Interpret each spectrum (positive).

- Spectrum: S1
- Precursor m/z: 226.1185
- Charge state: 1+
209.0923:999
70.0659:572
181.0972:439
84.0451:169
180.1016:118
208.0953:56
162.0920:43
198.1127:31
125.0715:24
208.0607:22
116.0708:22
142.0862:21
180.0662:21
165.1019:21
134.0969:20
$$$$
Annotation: C10H16N3O3+; most likely C10H15N3O3 as [M+H]+. No structure assigned. Likely class: Carboxylic acids and derivatives. tR 4.5 min.
Candidates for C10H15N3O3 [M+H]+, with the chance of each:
  NC(=O)CCC1NC(=O)C2CCCN2C1=O (in silico), p=0.20
  NC(=O)C1CCC(=O)N2CCCC2C(=O)N1, p=0.04
  NC(=O)C1CCCN1C(=O)C1CCC(=O)N1, p=0.03
  not listed, p=0.73
Fragment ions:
  209.0923: C10H13N2O3+ (loss of NH3)
  181.0972: C9H13N2O2+ (loss of CH3NO)
  84.0451: C4H6NO+
  70.0659: C4H8N+

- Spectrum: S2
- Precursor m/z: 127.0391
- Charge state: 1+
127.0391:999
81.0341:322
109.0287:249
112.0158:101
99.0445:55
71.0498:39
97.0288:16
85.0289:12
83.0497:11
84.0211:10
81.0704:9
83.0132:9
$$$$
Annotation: Ion formula C6H7O3+; adduct and structure open. tR 4.6 min.
Fragment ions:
  127.0391: precursor
  112.0158: C5H4O3+•
  109.0287: C6H5O2+ (loss of H2O)
  99.0445: C5H7O2+ (loss of CO)
  97.0288: C5H5O2+ (loss of CH2O)
  81.0341: C5H5O+ (loss of CH2O2)
  71.0498: C4H7O+ (loss of C2O2)

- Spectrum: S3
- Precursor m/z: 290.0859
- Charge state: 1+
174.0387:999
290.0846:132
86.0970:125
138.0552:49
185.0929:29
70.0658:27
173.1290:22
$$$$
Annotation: C10H13N5NaO4+; most likely C10H13N5O4 as [M+Na]+. No structure assigned. tR 4.3 min.
Candidates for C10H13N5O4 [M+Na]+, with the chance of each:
  2'-Deoxyguanosine, N=c1nc(O)c2ncn(C3CC(O)C(CO)O3)c2[nH]1, p=0.17
  Nc1nc(=O)c2ncn(C3OC(CO)CC3O)c2[nH]1, p=0.05
  not listed, p=0.78
Fragment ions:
  290.0846: precursor
  174.0387: C5H5N5NaO+
  138.0552: C7H8NO2+

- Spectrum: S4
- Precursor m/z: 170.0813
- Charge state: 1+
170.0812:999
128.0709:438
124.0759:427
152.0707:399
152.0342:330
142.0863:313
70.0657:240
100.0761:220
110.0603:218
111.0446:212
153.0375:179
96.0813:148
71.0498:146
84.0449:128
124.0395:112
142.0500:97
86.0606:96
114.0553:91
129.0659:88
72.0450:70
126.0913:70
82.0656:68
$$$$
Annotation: Ion formula C8H12NO3+; adduct and structure open. tR 4.5 min.
Fragment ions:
  170.0812: precursor
  152.0707: C8H10NO2+ (loss of H2O)
  142.0863: C7H12NO2+ (loss of CO)
  142.0500: C6H8NO3+ (loss of C2H4)
  128.0709: C6H10NO2+ (loss of C2H2O)
  126.0913: C7H12NO+ (loss of CO2)
  124.0759: C7H10NO+ (loss of CH2O2)
  124.0395: C6H6NO2+ (loss of C2H6O)
  114.0553: C5H8NO2+ (loss of C3H4O)
  111.0446: C6H7O2+ (loss of C2H5NO)
  110.0603: C6H8NO+ (loss of C2H4O2)
  100.0761: C5H10NO+ (loss of C3H2O2)
  96.0813: C6H10N+ (loss of C2H2O3)
  86.0606: C4H8NO+ (loss of C4H4O2)
  84.0449: C4H6NO+ (loss of C4H6O2)
  82.0656: C5H8N+ (loss of C3H4O3)
  72.0450: C3H6NO+ (loss of C5H6O2)
  71.0498: C4H7O+ (loss of C4H5NO2)
  70.0657: C4H8N+

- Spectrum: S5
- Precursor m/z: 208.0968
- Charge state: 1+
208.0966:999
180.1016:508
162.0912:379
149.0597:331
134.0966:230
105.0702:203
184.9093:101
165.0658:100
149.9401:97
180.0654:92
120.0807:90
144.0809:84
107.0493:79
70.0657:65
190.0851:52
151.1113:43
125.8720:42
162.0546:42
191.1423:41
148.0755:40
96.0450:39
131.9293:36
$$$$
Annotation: C11H14NO3+; most likely C11H13NO3 as [M+H]+. No structure assigned. tR 4.6 min.
Fragment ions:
  208.0966: precursor
  180.1016: C10H14NO2+ (loss of CO)
  180.0654: C9H10NO3+ (loss of C2H4)
  162.0912: C10H12NO+ (loss of CH2O2)
  162.0546: C9H8NO2+ (loss of C2H6O)
  149.0597: C9H9O2+ (loss of C2H5NO)
  148.0755: C9H10NO+ (loss of C2H4O2)
  144.0809: C10H10N+ (loss of CH2O2 + H2O)
  134.0966: C9H12N+ (loss of C2H2O3)
  120.0807: C8H10N+ (loss of C3H4O3)
  107.0493: C7H7O+
  105.0702: C8H9+
  96.0450: C5H6NO+
  70.0657: C4H8N+

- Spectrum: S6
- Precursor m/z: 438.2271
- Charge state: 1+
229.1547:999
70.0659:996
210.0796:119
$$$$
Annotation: No confident match or formula. tR 4.4 min.

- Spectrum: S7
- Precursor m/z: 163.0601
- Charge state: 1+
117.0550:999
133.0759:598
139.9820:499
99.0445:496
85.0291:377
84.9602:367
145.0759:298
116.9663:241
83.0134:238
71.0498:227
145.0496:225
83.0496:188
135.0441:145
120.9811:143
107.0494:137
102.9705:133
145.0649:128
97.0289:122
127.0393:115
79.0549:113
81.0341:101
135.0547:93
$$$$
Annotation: Ion formula C6H11O5+; adduct and structure open. tR 4.3 min.
Fragment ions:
  145.0496: C6H9O4+ (loss of H2O)
  127.0393: C6H7O3+ (loss of 2 H2O)
  117.0550: C5H9O3+ (loss of CH2O2)
  99.0445: C5H7O2+ (loss of CH2O2 + H2O)
  97.0289: C5H5O2+ (loss of CH6O3)
  85.0291: C4H5O2+ (loss of C2H6O3)
  83.0496: C5H7O+ (loss of CH4O4)
  83.0134: C4H3O2+ (loss of C2H8O3)
  81.0341: C5H5O+ (loss of CH6O4)
  71.0498: C4H7O+ (loss of C2H4O4)

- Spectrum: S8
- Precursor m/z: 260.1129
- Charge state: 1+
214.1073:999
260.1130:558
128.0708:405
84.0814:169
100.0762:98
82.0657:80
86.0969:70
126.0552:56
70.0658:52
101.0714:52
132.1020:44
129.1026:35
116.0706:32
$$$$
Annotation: C11H18NO6+; most likely C11H17NO6 as [M+H]+. No structure assigned. Likely class: Carboxylic acids and derivatives. tR 4.5 min.
Fragment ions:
  260.1130: precursor
  214.1073: C10H16NO4+ (loss of CH2O2)
  132.1020: C6H14NO2+
  128.0708: C6H10NO2+
  126.0552: C6H8NO2+
  100.0762: C5H10NO+
  86.0969: C5H12N+
  84.0814: C5H10N+
  82.0657: C5H8N+
  70.0658: C4H8N+

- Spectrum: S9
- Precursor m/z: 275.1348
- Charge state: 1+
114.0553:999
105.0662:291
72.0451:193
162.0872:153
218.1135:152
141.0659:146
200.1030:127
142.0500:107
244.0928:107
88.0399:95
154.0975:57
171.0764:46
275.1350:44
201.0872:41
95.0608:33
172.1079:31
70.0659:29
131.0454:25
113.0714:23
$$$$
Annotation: C10H19N4O5+; most likely C10H18N4O5 as [M+H]+. No structure assigned. tR 4.4 min.
Fragment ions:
  275.1350: precursor
  244.0928: C9H14N3O5+ (loss of CH5N)
  218.1135: C8H16N3O4+ (loss of C2H3NO)
  201.0872: C8H13N2O4+ (loss of C2H6N2O)
  200.1030: C8H14N3O3+ (loss of C2H5NO2)
  171.0764: C7H11N2O3+
  162.0872: C5H12N3O3+
  154.0975: C7H12N3O+
  142.0500: C6H8NO3+
  141.0659: C6H9N2O2+
  114.0553: C5H8NO2+
  105.0662: C3H9N2O2+
  88.0399: C3H6NO2+
  72.0451: C3H6NO+

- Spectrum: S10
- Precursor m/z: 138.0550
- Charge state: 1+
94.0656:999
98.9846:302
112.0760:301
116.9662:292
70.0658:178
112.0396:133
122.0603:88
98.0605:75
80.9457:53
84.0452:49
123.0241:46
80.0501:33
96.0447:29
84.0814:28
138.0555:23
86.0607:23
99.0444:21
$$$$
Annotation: Ion formula C7H8NO2+; adduct and structure open. tR 4.4 min.
Fragment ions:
  138.0555: precursor
  112.0396: C5H6NO2+ (loss of C2H2)
  94.0656: C6H8N+ (loss of CO2)
  84.0452: C4H6NO+ (loss of C3H2O)

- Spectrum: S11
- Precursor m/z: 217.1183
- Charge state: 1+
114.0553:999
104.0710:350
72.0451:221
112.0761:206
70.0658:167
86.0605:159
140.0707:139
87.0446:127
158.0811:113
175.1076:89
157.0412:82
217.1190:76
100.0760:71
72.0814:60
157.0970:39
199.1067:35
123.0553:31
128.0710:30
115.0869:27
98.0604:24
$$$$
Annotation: C9H17N2O4+; most likely C9H16N2O4 as [M+H]+. No structure assigned. tR 4.4 min.
Candidates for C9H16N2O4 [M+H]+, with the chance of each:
  4-(3-acetamidopropanoylamino)butanoic acid, CC(=O)NCCC(=O)NCCCC(=O)O (in silico), p=0.16
  4-(2-acetamidopropanoylamino)butanoic acid, CC(=O)NC(C)C(=O)NCCCC(=O)O, p=0.05
  not listed, p=0.79
Fragment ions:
  217.1190: precursor
  175.1076: C7H15N2O3+ (loss of C2H2O)
  158.0811: C7H12NO3+ (loss of C2H5NO)
  140.0707: C7H10NO2+ (loss of C2H7NO2)
  114.0553: C5H8NO2+
  112.0761: C6H10NO+
  104.0710: C4H10NO2+
  100.0760: C5H10NO+
  87.0446: C4H7O2+
  86.0605: C4H8NO+
  72.0814: C4H10N+
  72.0451: C3H6NO+
  70.0658: C4H8N+

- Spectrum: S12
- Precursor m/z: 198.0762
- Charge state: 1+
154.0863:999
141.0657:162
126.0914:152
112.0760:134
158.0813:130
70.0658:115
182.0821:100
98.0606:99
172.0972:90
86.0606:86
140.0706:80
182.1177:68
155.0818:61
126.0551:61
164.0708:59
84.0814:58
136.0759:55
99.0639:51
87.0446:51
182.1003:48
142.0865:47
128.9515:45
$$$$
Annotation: Ion formula C9H12NO4+; adduct and structure open. tR 4.3 min.
Fragment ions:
  154.0863: C8H12NO2+ (loss of CO2)
  142.0865: C7H12NO2+ (loss of C2O2)
  140.0706: C7H10NO2+ (loss of C2H2O2)
  136.0759: C8H10NO+ (loss of CH2O3)
  126.0914: C7H12NO+ (loss of C2O3)
  126.0551: C6H8NO2+ (loss of C3H4O2)
  112.0760: C6H10NO+ (loss of C3H2O3)
  98.0606: C5H8NO+
  87.0446: C4H7O2+
  86.0606: C4H8NO+
  84.0814: C5H10N+
  70.0658: C4H8N+

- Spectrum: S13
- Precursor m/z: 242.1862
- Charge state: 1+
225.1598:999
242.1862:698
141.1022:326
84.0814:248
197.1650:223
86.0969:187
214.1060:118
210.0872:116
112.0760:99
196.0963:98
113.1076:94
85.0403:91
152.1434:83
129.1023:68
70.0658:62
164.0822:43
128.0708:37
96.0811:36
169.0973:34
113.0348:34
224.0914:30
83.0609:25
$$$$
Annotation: C12H24N3O2+; most likely C12H23N3O2 as [M+H]+. No structure assigned. tR 4.4 min.
Candidates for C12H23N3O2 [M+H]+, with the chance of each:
  3-(4-aminobutyl)-6-(2-methylpropyl)piperazine-2,5-dione, CC(C)CC1NC(=O)C(CCCCN)NC1=O, p=0.40
  3-(4-aminobutyl)-6-[(2S)-butan-2-yl]piperazine-2,5-dione, CCC(C)C1NC(=O)C(CCCCN)NC1=O (in silico), p=0.10
  not listed, p=0.50
Fragment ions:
  242.1862: precursor
  225.1598: C12H21N2O2+ (loss of NH3)
  197.1650: C11H21N2O+ (loss of CH3NO)
  152.1434: C10H18N+ (loss of C2H6N2O2)
  141.1022: C7H13N2O+
  129.1023: C6H13N2O+
  113.1076: C6H13N2+
  112.0760: C6H10NO+
  86.0969: C5H12N+
  85.0403: C3H5N2O+
  84.0814: C5H10N+
  70.0658: C4H8N+

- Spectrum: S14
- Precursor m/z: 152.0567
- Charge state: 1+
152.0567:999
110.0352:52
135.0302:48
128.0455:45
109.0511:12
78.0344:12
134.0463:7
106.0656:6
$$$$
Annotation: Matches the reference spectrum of guanine. Formula C5H5N5O, ion [M+H]+, structure Nc1nc(=O)c2[nH]cnc2[nH]1. tR 4.4 min.
Fragment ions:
  152.0567: precursor
  135.0302: C5H3N4O+ (loss of NH3)
  134.0463: C5H4N5+ (loss of H2O)
  110.0352: C4H4N3O+ (loss of CH2N2)
  109.0511: C4H5N4+ (loss of HNCO)

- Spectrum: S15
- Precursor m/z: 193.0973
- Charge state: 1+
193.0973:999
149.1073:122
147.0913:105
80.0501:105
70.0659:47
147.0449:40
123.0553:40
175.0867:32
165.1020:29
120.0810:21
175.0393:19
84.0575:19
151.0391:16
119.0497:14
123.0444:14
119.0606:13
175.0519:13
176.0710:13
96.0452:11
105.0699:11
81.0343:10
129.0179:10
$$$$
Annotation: C10H13N2O2+; most likely C10H12N2O2 as [M+H]+. No structure assigned. tR 4.5 min.
Candidates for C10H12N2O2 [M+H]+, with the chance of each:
  2-pyridin-3-ylpyrrolidine-1-carboxylic acid, O=C(O)N1CCCC1c1cccnc1 (in silico), p=0.07
  1-pyridin-3-ylpyrrolidine-2-carboxylic acid, O=C(O)C1CCCN1c1cccnc1, p=0.03
  not listed, p=0.90
Fragment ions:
  193.0973: precursor
  176.0710: C10H10NO2+ (loss of NH3)
  175.0867: C10H11N2O+ (loss of H2O)
  165.1020: C9H13N2O+ (loss of CO)
  149.1073: C9H13N2+ (loss of CO2)
  147.0913: C9H11N2+ (loss of CH2O2)
  147.0449: C9H7O2+ (loss of CH6N2)
  123.0553: C6H7N2O+ (loss of C4H6O)
  123.0444: C7H7O2+ (loss of C3H6N2)
  120.0810: C8H10N+ (loss of C2H3NO2)
  119.0606: C7H7N2+ (loss of C3H6O2)
  119.0497: C8H7O+ (loss of C2H6N2O)
  105.0699: C8H9+ (loss of C2H4N2O2)
  96.0452: C5H6NO+ (loss of C5H7NO)
  81.0343: C5H5O+
  80.0501: C5H6N+
  70.0659: C4H8N+

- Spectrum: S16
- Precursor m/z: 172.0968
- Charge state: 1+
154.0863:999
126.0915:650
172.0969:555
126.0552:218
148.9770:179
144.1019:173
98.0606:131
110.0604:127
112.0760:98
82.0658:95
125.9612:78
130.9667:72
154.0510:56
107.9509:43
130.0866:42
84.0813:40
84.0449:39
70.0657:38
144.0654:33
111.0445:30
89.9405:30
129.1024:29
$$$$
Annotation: C8H14NO3+; most likely C8H13NO3 as [M+H]+. No structure assigned. tR 4.5 min.
Fragment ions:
  172.0969: precursor
  154.0863: C8H12NO2+ (loss of H2O)
  144.1019: C7H14NO2+ (loss of CO)
  130.0866: C6H12NO2+ (loss of C2H2O)
  126.0915: C7H12NO+ (loss of CH2O2)
  126.0552: C6H8NO2+ (loss of C2H6O)
  112.0760: C6H10NO+ (loss of C2H4O2)
  110.0604: C6H8NO+ (loss of C2H6O2)
  98.0606: C5H8NO+ (loss of C3H6O2)
  82.0658: C5H8N+ (loss of C3H6O3)

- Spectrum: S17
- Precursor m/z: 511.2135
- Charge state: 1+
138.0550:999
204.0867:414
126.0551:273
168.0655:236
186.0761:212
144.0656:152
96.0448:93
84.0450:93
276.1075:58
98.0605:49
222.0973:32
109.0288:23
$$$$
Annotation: Ion formula C20H35N2O13+; adduct and structure open. tR 4.3 min.
Fragment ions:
  276.1075: C11H18NO7+
  204.0867: C8H14NO5+
  186.0761: C8H12NO4+
  168.0655: C8H10NO3+
  144.0656: C6H10NO3+
  138.0550: C7H8NO2+
  126.0551: C6H8NO2+
  98.0605: C5H8NO+
  96.0448: C5H6NO+
  84.0450: C4H6NO+

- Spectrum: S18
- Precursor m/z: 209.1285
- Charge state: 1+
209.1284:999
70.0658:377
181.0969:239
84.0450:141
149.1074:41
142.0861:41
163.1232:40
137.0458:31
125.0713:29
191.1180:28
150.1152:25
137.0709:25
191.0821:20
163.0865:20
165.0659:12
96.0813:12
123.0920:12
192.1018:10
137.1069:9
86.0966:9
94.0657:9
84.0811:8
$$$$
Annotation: Ion formula C11H17N2O2+; adduct and structure open. tR 4.4 min.
Fragment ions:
  209.1284: precursor
  191.1180: C11H15N2O+ (loss of H2O)
  181.0969: C9H13N2O2+ (loss of C2H4)
  163.1232: C10H15N2+ (loss of CH2O2)
  163.0865: C9H11N2O+ (loss of C2H6O)
  149.1074: C9H13N2+ (loss of C2H4O2)
  142.0861: C7H12NO2+ (loss of C4H5N)
  137.0709: C7H9N2O+ (loss of C4H8O)
  125.0713: C6H9N2O+ (loss of C5H8O)
  84.0450: C4H6NO+
  70.0658: C4H8N+

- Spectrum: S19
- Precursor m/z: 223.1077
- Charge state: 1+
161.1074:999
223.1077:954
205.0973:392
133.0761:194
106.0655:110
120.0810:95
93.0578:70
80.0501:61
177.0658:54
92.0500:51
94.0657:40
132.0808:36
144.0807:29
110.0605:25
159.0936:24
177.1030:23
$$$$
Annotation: C11H15N2O3+; most likely C11H14N2O3 as [M+H]+. No structure assigned. tR 4.6 min.
Fragment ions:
  223.1077: precursor
  205.0973: C11H13N2O2+ (loss of H2O)
  177.0658: C9H9N2O2+ (loss of C2H6O)
  161.1074: C10H13N2+ (loss of CH2O3)
  133.0761: C8H9N2+ (loss of C3H6O3)
  120.0810: C8H10N+
  106.0655: C7H8N+
  94.0657: C6H8N+
  92.0500: C6H6N+
  80.0501: C5H6N+

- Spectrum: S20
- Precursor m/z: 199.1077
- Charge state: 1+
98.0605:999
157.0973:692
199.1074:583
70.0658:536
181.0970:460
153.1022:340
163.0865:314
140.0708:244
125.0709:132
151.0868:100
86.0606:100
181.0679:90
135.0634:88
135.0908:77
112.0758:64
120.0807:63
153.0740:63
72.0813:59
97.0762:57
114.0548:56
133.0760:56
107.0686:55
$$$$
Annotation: Ion formula C9H15N2O3+; adduct and structure open. tR 4.4 min.
Fragment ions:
  199.1074: precursor
  181.0970: C9H13N2O2+ (loss of H2O)
  163.0865: C9H11N2O+ (loss of 2 H2O)
  157.0973: C7H13N2O2+ (loss of C2H2O)
  153.1022: C8H13N2O+ (loss of CH2O2)
  151.0868: C8H11N2O+ (loss of CH4O2)
  140.0708: C7H10NO2+ (loss of C2H5NO)
  133.0760: C8H9N2+ (loss of CH6O3)
  125.0709: C6H9N2O+ (loss of C3H6O2)
  120.0807: C8H10N+ (loss of CH5NO3)
  114.0548: C5H8NO2+ (loss of C4H7NO)
  112.0758: C6H10NO+ (loss of C3H5NO2)
  98.0605: C5H8NO+
  97.0762: C5H9N2+
  86.0606: C4H8NO+
  72.0813: C4H10N+
  70.0658: C4H8N+

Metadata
Run type: blank
Project: Streptomyces clavuligerus Lab
MassIVE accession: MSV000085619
